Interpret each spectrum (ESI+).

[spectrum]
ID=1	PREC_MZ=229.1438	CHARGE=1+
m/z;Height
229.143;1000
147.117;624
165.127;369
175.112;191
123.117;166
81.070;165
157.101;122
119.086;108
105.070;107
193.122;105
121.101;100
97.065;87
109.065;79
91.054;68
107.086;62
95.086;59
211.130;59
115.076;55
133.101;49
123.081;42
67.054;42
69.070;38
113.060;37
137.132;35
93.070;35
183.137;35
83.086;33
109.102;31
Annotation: Tentative: FA 12:2;O2 (C12H20O4, [M+H]+). Only the carbons, unsaturation and extra oxygens of the chain are known. RT = 304 s.
Peak formulas, by exact mass: 67.054: C5H7+; 69.070: C5H9+; 81.070: C6H9+; 83.086: C6H11+; 91.054: C7H7+; 93.070: C7H9+; 95.086: C7H11+; 97.065: C6H9O+; 105.070: C8H9+; 107.086: C8H11+; 109.065: C7H9O+; 109.102: C8H13+; 113.060: C6H9O2+; 119.086: C9H11+; 121.101: C9H13+; 123.081: C8H11O+; 123.117: C9H15+; 133.101: C10H13+ (C2H8O4 lost); 137.132: C10H17+ (C2H4O4 lost); 147.117: C11H15+ (CH6O4 lost); 157.101: C12H13+ (H8O4 lost); 165.127: C11H17O+ (CH2O2 + H2O lost); 175.112: C12H15O+ (3 H2O lost); 183.137: C11H19O2+ (CH2O2 lost); 193.122: C12H17O2+ (2 H2O lost); 229.143: precursor

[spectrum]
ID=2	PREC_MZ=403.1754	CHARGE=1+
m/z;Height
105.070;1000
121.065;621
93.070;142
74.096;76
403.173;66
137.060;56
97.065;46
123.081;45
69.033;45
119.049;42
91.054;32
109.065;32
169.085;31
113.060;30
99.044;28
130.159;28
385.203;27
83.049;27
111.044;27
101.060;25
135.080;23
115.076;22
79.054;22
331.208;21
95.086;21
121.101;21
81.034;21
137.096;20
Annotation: Likely formula C22H26O7 ([M+H]+, ion C22H27O7+). RT = 292 s.
Peak formulas, by exact mass: 69.033: C4H5O+; 93.070: C7H9+; 97.065: C6H9O+; 105.070: C8H9+; 119.049: C8H7O+; 121.065: C8H9O+; 123.081: C8H11O+; 137.060: C8H9O2+; 403.173: precursor

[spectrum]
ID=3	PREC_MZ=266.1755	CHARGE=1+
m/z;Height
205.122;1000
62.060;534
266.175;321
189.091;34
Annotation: Ion formula C15H24NO3+; adduct and structure open. RT = 299 s.
Peak formulas, by exact mass: 62.060: C2H8NO+; 205.122: C13H17O2+ (C2H7NO lost); 266.175: precursor

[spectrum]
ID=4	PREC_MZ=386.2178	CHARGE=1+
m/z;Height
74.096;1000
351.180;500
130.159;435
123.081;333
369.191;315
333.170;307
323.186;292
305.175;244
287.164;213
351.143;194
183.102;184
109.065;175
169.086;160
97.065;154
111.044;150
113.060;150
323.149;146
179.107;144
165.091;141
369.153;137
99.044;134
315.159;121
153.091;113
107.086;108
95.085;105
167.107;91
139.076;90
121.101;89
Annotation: Ion formula C19H32NO7+; adduct and structure open. RT = 293 s.
Peak formulas, by exact mass: 95.085: C7H11+; 97.065: C6H9O+; 99.044: C5H7O2+; 107.086: C8H11+; 109.065: C7H9O+; 111.044: C6H7O2+; 113.060: C6H9O2+; 121.101: C9H13+; 123.081: C8H11O+; 139.076: C8H11O2+; 153.091: C9H13O2+; 165.091: C10H13O2+; 167.107: C10H15O2+; 169.086: C9H13O3+; 179.107: C11H15O2+; 183.102: C10H15O3+; 287.164: C18H23O3+ (CH9NO4 lost); 305.175: C18H25O4+ (CH7NO3 lost); 315.159: C19H23O4+ (H9NO3 lost); 323.149: C17H23O6+ (C2H9NO lost); 323.186: C18H27O5+ (CH5NO2 lost); 333.170: C19H25O5+ (2 H2O + NH3 lost); 351.180: C19H27O6+ (H2O + NH3 lost); 369.191: C19H29O7+ (NH3 lost)

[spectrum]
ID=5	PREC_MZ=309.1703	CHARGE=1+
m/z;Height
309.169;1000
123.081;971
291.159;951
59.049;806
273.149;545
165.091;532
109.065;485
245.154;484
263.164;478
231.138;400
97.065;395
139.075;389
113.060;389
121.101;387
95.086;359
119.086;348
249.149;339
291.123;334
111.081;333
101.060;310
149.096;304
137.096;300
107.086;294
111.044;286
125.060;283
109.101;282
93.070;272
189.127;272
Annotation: Ion formula C17H25O5+; adduct and structure open. RT = 298 s.
Peak formulas, by exact mass: 59.049: C3H7O+; 93.070: C7H9+; 95.086: C7H11+; 97.065: C6H9O+; 101.060: C5H9O2+; 107.086: C8H11+; 109.065: C7H9O+; 109.101: C8H13+; 111.044: C6H7O2+; 111.081: C7H11O+; 113.060: C6H9O2+; 119.086: C9H11+; 121.101: C9H13+; 123.081: C8H11O+; 125.060: C7H9O2+; 137.096: C9H13O+; 139.075: C8H11O2+; 149.096: C10H13O+; 165.091: C10H13O2+; 189.127: C13H17O+; 231.138: C15H19O2+ (C2H6O3 lost); 245.154: C16H21O2+ (CH2O2 + H2O lost); 249.149: C15H21O3+ (C2H4O2 lost); 263.164: C16H23O3+ (CH2O2 lost); 273.149: C17H21O3+ (2 H2O lost); 291.159: C17H23O4+ (H2O lost); 309.169: precursor

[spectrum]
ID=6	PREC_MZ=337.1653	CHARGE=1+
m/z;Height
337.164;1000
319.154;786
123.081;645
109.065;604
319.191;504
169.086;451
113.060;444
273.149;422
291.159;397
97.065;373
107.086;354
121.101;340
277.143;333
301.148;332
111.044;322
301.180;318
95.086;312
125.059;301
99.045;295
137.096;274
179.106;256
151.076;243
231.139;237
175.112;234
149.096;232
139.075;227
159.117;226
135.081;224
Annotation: Ion formula C18H25O6+; adduct and structure open. RT = 302 s.
Peak formulas, by exact mass: 95.086: C7H11+; 97.065: C6H9O+; 99.045: C5H7O2+; 107.086: C8H11+; 109.065: C7H9O+; 111.044: C6H7O2+; 113.060: C6H9O2+; 121.101: C9H13+; 123.081: C8H11O+; 125.059: C7H9O2+; 135.081: C9H11O+; 137.096: C9H13O+; 139.075: C8H11O2+; 149.096: C10H13O+; 151.076: C9H11O2+; 159.117: C12H15+; 169.086: C9H13O3+; 175.112: C12H15O+; 179.106: C11H15O2+; 231.139: C15H19O2+; 273.149: C17H21O3+ (CH2O2 + H2O lost); 277.143: C16H21O4+ (C2H4O2 lost); 291.159: C17H23O4+ (CH2O2 lost); 319.154: C18H23O5+ (H2O lost); 337.164: precursor

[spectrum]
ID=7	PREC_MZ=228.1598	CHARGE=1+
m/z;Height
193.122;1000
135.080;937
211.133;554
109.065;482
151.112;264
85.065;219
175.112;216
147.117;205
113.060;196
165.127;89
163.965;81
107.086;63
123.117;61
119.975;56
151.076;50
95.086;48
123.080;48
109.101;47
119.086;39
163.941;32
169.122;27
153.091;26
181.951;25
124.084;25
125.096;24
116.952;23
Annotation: Ion formula C12H22NO3+; adduct and structure open. RT = 299 s.
Peak formulas, by exact mass: 85.065: C5H9O+; 95.086: C7H11+; 107.086: C8H11+; 109.065: C7H9O+; 109.101: C8H13+; 113.060: C6H9O2+; 123.080: C8H11O+; 123.117: C9H15+; 135.080: C9H11O+ (C3H11NO2 lost); 147.117: C11H15+ (CH7NO3 lost); 151.076: C9H11O2+ (C3H11NO lost); 151.112: C10H15O+ (C2H7NO2 lost); 165.127: C11H17O+ (CH5NO2 lost); 175.112: C12H15O+ (2 H2O + NH3 lost); 193.122: C12H17O2+ (H2O + NH3 lost); 211.133: C12H19O3+ (NH3 lost)

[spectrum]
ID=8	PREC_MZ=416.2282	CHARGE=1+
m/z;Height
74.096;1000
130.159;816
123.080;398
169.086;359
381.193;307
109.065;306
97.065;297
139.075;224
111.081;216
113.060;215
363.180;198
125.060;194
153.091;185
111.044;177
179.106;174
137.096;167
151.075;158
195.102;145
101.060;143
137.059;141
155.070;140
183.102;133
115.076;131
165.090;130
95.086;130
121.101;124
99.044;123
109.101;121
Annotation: Ion formula C20H34NO8+; adduct and structure open. This ion alone may not settle the call. RT = 295 s.
Peak formulas, by exact mass: 74.096: C4H12N+; 95.086: C7H11+; 97.065: C6H9O+; 99.044: C5H7O2+; 101.060: C5H9O2+; 109.065: C7H9O+; 109.101: C8H13+; 111.044: C6H7O2+; 111.081: C7H11O+; 113.060: C6H9O2+; 115.076: C6H11O2+; 121.101: C9H13+; 123.080: C8H11O+; 125.060: C7H9O2+; 130.159: C8H20N+; 137.059: C8H9O2+; 137.096: C9H13O+; 139.075: C8H11O2+; 151.075: C9H11O2+; 153.091: C9H13O2+; 155.070: C8H11O3+; 165.090: C10H13O2+; 169.086: C9H13O3+; 179.106: C11H15O2+; 183.102: C10H15O3+; 195.102: C11H15O3+; 363.180: C20H27O6+ (2 H2O + NH3 lost); 381.193: C20H29O7+ (H2O + NH3 lost)

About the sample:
Organism listed for the study: Cyanobacteria
Acquired on: Q Exactive
Study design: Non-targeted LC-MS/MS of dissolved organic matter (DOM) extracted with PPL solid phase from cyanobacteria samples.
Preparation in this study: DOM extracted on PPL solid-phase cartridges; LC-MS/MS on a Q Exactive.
Extract: PPL solid phase extraction
Material: dissolved organic matter PPL extract
Data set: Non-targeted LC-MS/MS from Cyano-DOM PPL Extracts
